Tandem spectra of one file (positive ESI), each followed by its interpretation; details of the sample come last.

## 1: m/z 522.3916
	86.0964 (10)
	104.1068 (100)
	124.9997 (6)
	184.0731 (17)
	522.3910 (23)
Lipid LPC O-19:1 (C27H56NO6P, [M+H]+); chains and positions are not fixed. (p = 0.95). Observed at 329 s.
Peak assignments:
  522.3910 = C27H57NO6P+ (precursor)
  124.9997 = C2H6O4P+
  104.1068 = C5H14NO+
  86.0964 = C5H12N+

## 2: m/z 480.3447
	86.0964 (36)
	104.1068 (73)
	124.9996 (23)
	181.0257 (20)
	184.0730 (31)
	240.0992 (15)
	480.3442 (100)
The ion is C24H51NO6P+. Class: Glycerophospholipids. (p = 1.00). Observed at 305 s.
Peak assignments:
  480.3442 = C24H51NO6P+ (precursor)
  240.0992 = C8H19NO5P+
  181.0257 = C5H10O5P+
  124.9996 = C2H6O4P+
  104.1068 = C5H14NO+
  86.0964 = C5H12N+

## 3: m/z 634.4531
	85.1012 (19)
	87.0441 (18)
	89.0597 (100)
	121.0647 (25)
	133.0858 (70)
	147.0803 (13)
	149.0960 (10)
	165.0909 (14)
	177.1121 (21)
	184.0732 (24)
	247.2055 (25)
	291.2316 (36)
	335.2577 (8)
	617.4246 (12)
[M+NH4]+, C33H60O10, CCCCCCCCCc1ccc(OCCOCCOCCOCCOCCOCCOCCOCCOCCO)cc1, Nonoxynol-9 [level 2]. (Phenol ethers). Observed at 332 s.
Peak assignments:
  617.4246 = C33H61O10+ loss of NH3
  335.2577 = C21H35O3+ (piece *CCOCCOCCOc1ccc(CCCCCCCCC)cc1)
  291.2316 = C19H31O2+ (piece *CCOCCOc1ccc(CCCCCCCCC)cc1)
  247.2055 = C17H27O+ (piece *CCOc1ccc(CCCCCCCCC)cc1)
  177.1121 = C8H17O4+ (piece *CCOCCOCCOCCO)
  165.0909 = C10H13O2+
  149.0960 = C10H13O+
  147.0803 = C10H11O+
  133.0858 = C6H13O3+ (piece *CCOCCOCCO)
  121.0647 = C8H9O+
  89.0597 = C4H9O2+ (piece *CCOCCO)
  87.0441 = C4H7O2+
  85.1012 = C6H13+ (piece *CCCCCC)

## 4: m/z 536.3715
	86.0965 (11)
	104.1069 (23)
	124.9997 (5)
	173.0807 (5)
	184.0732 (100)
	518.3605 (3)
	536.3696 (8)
Level 3: LPC 19:1 | C27H54NO7P | [M+H]+. Double-bond position and branching are not determined. Observed at 318 s.
Peak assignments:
  536.3696 = C27H55NO7P+ (precursor)
  173.0807 = C8H13O4+
  124.9997 = C2H6O4P+
  104.1069 = C5H14NO+
  86.0965 = C5H12N+

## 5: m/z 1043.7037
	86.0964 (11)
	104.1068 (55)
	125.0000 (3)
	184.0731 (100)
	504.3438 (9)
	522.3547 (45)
The ion is C52H105N2O14P2+. Class: Glycerophospholipids. (p = 0.99). Observed at 302 s.
Peak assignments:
  104.1068 = C5H14NO+
  86.0964 = C5H12N+

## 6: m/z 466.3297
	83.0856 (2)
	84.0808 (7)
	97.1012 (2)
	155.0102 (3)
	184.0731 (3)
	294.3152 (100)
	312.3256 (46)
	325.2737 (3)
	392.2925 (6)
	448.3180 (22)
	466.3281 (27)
Ion C23H49NO6P+, likely [M+H]+ of C23H48NO6P; structure open. Class: Glycerophospholipids. (p = 0.97). Observed at 330 s.
Peak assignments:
  466.3281 = C23H49NO6P+ (precursor)
  448.3180 = C23H47NO5P+ loss of H2O
  392.2925 = C20H43NO4P+ loss of C3H6O2
  312.3256 = C20H42NO+
  294.3152 = C20H40N+
  84.0808 = C5H10N+

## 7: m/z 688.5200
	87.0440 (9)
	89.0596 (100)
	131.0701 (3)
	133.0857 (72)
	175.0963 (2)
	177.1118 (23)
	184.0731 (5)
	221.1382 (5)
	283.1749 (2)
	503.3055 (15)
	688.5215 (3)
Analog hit: Polidocanol | CCCCCCCCCCCCOCCOCCOCCOCCOCCOCCOCCOCCOCCO | [M+NH4]+ | delta +88.0524 | +C4H8O2. 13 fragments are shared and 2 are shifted. So [M+NH4]+ of C34H70O12. The formula is firmer than the structure. Observed at 330 s.
Peak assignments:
  688.5215 = C34H74NO12+ (precursor)
  503.3055 = C22H47O12+
  283.1749 = C12H27O7+
  221.1382 = C10H21O5+
  177.1118 = C8H17O4+
  175.0963 = C8H15O4+
  133.0857 = C6H13O3+
  131.0701 = C6H11O3+
  89.0596 = C4H9O2+
  87.0440 = C4H7O2+

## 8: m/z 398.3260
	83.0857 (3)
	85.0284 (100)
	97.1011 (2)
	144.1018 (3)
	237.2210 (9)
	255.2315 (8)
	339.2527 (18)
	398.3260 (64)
The ion is C23H44NO4+. (p = 1.00). Observed at 307 s.
Peak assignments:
  398.3260 = C23H44NO4+ (precursor)
  339.2527 = C20H35O4+ loss of C3H9N
  255.2315 = C16H31O2+
  237.2210 = C16H29O+
  85.0284 = C4H5O2+

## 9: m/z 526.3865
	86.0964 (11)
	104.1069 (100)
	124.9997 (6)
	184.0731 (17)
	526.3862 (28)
The ion is C26H57NO7P+. Class: Glycerophospholipids. (p = 1.00). Observed at 304 s.
Peak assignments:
  526.3862 = C26H57NO7P+ (precursor)
  124.9997 = C2H6O4P+
  104.1069 = C5H14NO+
  86.0964 = C5H12N+

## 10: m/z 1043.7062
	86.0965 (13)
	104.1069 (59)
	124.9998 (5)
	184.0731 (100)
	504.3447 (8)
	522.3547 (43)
The ion is C52H105N2O14P2+. Class: Glycerophospholipids. (p = 0.99). Observed at 299 s.
Peak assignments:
  124.9998 = C2H6O4P+
  104.1069 = C5H14NO+
  86.0965 = C5H12N+

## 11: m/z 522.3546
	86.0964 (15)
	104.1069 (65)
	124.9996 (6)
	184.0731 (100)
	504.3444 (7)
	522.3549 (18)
Level 3: LPC 18:1 | C26H52NO7P | [M+H]+. Observed at 300 s.
Peak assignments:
  522.3549 = C26H53NO7P+ (precursor)
  504.3444 = C26H51NO6P+ loss of H2O
  124.9996 = C2H6O4P+
  104.1069 = C5H14NO+
  86.0964 = C5H12N+

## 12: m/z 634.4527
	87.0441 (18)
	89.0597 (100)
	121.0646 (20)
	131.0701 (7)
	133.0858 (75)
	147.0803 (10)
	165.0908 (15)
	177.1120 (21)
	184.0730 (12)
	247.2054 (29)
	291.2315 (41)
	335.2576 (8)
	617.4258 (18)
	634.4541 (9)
Neutral formula C33H60O10 ([M+NH4]+); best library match Nonoxynol-9, SMILES C(CO)OCCOCCOCCOCCOCCOCCOCCOCCOc1ccc(CCCCCCCCC)cc1. (Benzenoids > Phenol ethers). Observed at 320 s.
Peak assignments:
  634.4541 = C33H64NO10+ (precursor)
  617.4258 = C33H61O10+ loss of NH3
  335.2576 = C21H35O3+ (piece *CCOCCOCCOc1ccc(CCCCCCCCC)cc1)
  291.2315 = C19H31O2+ (piece *CCOCCOc1ccc(CCCCCCCCC)cc1)
  247.2054 = C17H27O+ (piece *CCOc1ccc(CCCCCCCCC)cc1)
  177.1120 = C8H17O4+ (piece *CCOCCOCCOCCO)
  165.0908 = C10H13O2+
  147.0803 = C10H11O+
  133.0858 = C6H13O3+ (piece *CCOCCOCCO)
  131.0701 = C6H11O3+
  121.0646 = C8H9O+
  89.0597 = C4H9O2+ (piece *CCOCCO)
  87.0441 = C4H7O2+

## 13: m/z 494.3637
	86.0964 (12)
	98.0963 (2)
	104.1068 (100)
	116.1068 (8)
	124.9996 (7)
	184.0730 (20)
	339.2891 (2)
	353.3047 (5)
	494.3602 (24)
Lipid LPC O-17:1 (C25H52NO6P, [M+H]+); chains and positions are not fixed. (p = 0.91). Observed at 305 s.
Peak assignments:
  494.3602 = C25H53NO6P+ (precursor)
  353.3047 = C22H41O3+
  124.9996 = C2H6O4P+
  116.1068 = C6H14NO+
  104.1068 = C5H14NO+
  86.0964 = C5H12N+

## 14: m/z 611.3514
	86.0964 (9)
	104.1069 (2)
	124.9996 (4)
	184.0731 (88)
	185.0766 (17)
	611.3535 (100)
No annotation. Observed at 331 s.

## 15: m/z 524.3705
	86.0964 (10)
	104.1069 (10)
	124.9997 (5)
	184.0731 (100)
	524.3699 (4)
LPC 18:0, C26H54NO7P, [M+H]+; lysophosphatidylcholine by its class-specific fragments. Observed at 322 s.
Peak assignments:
  524.3699 = C26H55NO7P+ (precursor)
  124.9997 = C2H6O4P+
  104.1069 = C5H14NO+
  86.0964 = C5H12N+

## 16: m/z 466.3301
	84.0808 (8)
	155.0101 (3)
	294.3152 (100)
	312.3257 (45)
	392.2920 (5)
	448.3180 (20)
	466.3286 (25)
Ion C23H49NO6P+, likely [M+H]+ of C23H48NO6P; structure open. Class: Glycerophospholipids. (p = 0.97). Observed at 325 s.
Peak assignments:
  466.3286 = C23H49NO6P+ (precursor)
  448.3180 = C23H47NO5P+ loss of H2O
  392.2920 = C20H43NO4P+ loss of C3H6O2
  312.3257 = C20H42NO+
  294.3152 = C20H40N+
  84.0808 = C5H10N+

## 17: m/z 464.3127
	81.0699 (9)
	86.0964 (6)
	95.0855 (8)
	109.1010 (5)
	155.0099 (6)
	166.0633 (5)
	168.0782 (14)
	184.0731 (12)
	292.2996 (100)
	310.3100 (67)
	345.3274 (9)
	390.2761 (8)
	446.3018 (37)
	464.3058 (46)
C23H46NO6P, [M+H]+: LPE O-18:2 or an isomer (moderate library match). Double-bond position and branching are not determined. (ether lysophosphatidylethanolamine). Observed at 312 s.
Peak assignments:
  446.3018 = C23H45NO5P+ loss of H2O
  390.2761 = C20H41NO4P+ loss of C3H6O2
  310.3100 = C20H40NO+
  292.2996 = C20H38N+
  155.0099 = C3H8O5P+
  109.1010 = C8H13+
  95.0855 = C7H11+
  81.0699 = C6H9+

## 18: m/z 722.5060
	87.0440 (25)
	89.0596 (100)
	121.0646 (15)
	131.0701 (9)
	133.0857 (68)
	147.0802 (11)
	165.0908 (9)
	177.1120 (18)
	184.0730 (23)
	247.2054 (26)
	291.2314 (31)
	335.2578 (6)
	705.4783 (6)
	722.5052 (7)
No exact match. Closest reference: Nonoxynol-9, CCCCCCCCCc1ccc(OCCOCCOCCOCCOCCOCCOCCOCCOCCO)cc1 ([M+NH4]+ 634.4525), shifted by +88.0524 (+C4H8O2). 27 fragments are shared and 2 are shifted. Ion C37H72NO12+, neutral C37H68O12. The scaffold is a hypothesis. Observed at 319 s.
Peak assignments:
  722.5052 = C37H72NO12+ (precursor)
  705.4783 = C37H69O12+ loss of NH3
  335.2578 = C21H35O3+
  291.2314 = C19H31O2+
  247.2054 = C17H27O+
  177.1120 = C8H17O4+
  165.0908 = C10H13O2+
  147.0802 = C10H11O+
  133.0857 = C6H13O3+
  131.0701 = C6H11O3+
  121.0646 = C8H9O+
  89.0596 = C4H9O2+
  87.0440 = C4H7O2+

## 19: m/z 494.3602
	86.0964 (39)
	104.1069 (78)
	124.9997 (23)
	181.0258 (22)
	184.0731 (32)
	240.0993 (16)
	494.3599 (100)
Lipid LPC O-17:1 (C25H52NO6P, [M+H]+); chains and positions are not fixed. (p = 0.97). Observed at 323 s.
Peak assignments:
  494.3599 = C25H53NO6P+ (precursor)
  240.0993 = C8H19NO5P+
  181.0258 = C5H10O5P+
  124.9997 = C2H6O4P+
  104.1069 = C5H14NO+
  86.0964 = C5H12N+

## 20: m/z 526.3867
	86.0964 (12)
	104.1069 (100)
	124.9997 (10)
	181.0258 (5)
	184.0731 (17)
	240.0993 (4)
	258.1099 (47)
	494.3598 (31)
Ion C26H57NO7P+, likely [M+H]+ of C26H56NO7P; structure open. Class: Glycerophospholipids. (p = 0.98). Observed at 316 s.
Peak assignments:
  494.3598 = C25H53NO6P+ loss of CH4O
  258.1099 = C8H21NO6P+
  181.0258 = C5H10O5P+
  124.9997 = C2H6O4P+
  104.1069 = C5H14NO+
  86.0964 = C5H12N+
Ranked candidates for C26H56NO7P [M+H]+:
  1-O-(1-hydroxyoctadecyl)-glycero-3-phosphocholine, CCCCCCCCCCCCCCCCCC(O)OCC(O)COP(=O)([O-])OCC[N+](C)(C)C (0.19)
  CCCCCCCCCCCCCCCCC(OC)OCC(O)COP(=O)([O-])OCC[N+](C)(C)C (in silico) (0.13)
  not listed (0.68)

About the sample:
Sample origin: Tunicata
MS platform: 6545 Q-TOF LC/MS
Preparation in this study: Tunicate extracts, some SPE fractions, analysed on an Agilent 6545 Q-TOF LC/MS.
Method: Agilent 6545 Q-TOF LC/MS
Material: tunicate
Project: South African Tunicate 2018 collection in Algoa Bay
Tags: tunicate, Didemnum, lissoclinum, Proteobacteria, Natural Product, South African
